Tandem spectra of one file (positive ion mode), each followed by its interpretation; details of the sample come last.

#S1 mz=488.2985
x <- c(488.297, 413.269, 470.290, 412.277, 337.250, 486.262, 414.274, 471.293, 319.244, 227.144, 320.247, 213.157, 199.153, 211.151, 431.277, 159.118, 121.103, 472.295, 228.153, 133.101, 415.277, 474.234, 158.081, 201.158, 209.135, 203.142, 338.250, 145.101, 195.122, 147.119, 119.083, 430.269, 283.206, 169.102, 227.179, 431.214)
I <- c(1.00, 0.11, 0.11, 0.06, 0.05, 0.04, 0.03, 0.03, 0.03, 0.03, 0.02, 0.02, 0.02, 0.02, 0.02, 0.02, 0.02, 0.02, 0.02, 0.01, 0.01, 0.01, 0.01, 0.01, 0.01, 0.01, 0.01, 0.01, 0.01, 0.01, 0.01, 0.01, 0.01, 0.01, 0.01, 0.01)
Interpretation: glycocholic acid, CC(CCC(=O)NCC(=O)O)C1CCC2C3C(O)CC4CC(O)CCC4(C)C3CC(O)C12C or a close isomer (C26H43NO6, [M+Na]+). Class: Steroids and steroid derivatives. Elutes at 4.7 min.
Peaks: 488.297 C26H43NNaO6+ (precursor); 470.290 C26H41NNaO5+ loss of H2O; 338.250 C23H32NO+; 319.244 C24H31+; 283.206 C20H27O+; 227.179 C17H23+; 227.144 C16H19O+; 195.122 C8H19O5+; 169.102 C13H13+; 158.081 C7H12NO3+; 145.101 C11H13+; 133.101 C10H13+
Candidates for C26H43NO6 [M+Na]+, with the chance of each: glycocholic acid, CC(CCC(=O)NCC(=O)O)C1CCC2C3C(O)CC4CC(O)CCC4(C)C3CC(O)C12C, p=20%; CC(CCC(=O)NCC(=O)O)C1CCC2C3(O)CCC4CC(O)CCC4(C)C3CC(O)C12C, p=7%; CC(CCC(=O)NCC(=O)O)C1CCC2C3CC(O)C4CC(O)CCC4(C)C3CC(O)C12C, p=5%; not listed, p=68%

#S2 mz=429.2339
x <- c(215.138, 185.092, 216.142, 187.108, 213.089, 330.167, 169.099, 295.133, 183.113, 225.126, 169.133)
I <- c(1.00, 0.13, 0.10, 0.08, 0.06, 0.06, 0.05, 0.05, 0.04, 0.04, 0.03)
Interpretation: Ion C19H33N4O7+, likely [M+H]+ of C19H32N4O7; structure open. Elutes at 3.2 min.
Peaks: 330.167 C14H24N3O6+ loss of C5H9NO; 215.138 C10H19N2O3+; 187.108 C8H15N2O3+; 185.092 C8H13N2O3+; 183.113 C9H15N2O2+
Candidates for C19H32N4O7 [M+H]+, with the chance of each: CC(C)C(N)C(=O)NC(CC(=O)O)C(=O)N1CCCC1C(=O)NC(C(=O)O)C(C)C (in silico), p=16%; not listed, p=84%

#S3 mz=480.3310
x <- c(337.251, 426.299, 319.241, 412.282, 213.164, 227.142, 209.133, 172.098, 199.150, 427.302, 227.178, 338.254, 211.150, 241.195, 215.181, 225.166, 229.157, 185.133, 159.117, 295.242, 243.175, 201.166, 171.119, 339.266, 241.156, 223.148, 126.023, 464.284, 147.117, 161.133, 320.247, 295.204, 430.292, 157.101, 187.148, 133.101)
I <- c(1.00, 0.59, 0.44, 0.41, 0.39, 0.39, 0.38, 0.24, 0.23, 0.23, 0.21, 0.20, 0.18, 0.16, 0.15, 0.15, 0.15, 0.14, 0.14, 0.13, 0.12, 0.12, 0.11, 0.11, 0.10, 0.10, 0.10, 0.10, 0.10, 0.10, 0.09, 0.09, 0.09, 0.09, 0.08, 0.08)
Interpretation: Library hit: Ala-CA; C27H45NO6; [M+H]+; CC(NC(=O)CCC(C)C1CCC2C3C(O)CC4CC(O)CCC4(C)C3CC(O)C12C)C(=O)O. Elutes at 4.7 min.
Peaks: 426.299 C27H40NO3+ loss of 3 H2O; 337.251 C24H33O+; 319.241 C24H31+; 243.175 C17H23O+; 241.195 C18H25+; 229.157 C16H21O+; 227.178 C17H23+; 227.142 C16H19O+; 223.148 C17H19+; 213.164 C16H21+; 211.150 C16H19+; 209.133 C16H17+; 187.148 C14H19+; 185.133 C14H17+; 172.098 C8H14NO3+ (piece *C(C)CCC(=O)NC(C)C(=O)O); 161.133 C12H17+; 159.117 C12H15+; 157.101 C12H13+; 147.117 C11H15+; 133.101 C10H13+

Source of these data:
Source given for the study: animalia
Acquired on: maXis
Preparation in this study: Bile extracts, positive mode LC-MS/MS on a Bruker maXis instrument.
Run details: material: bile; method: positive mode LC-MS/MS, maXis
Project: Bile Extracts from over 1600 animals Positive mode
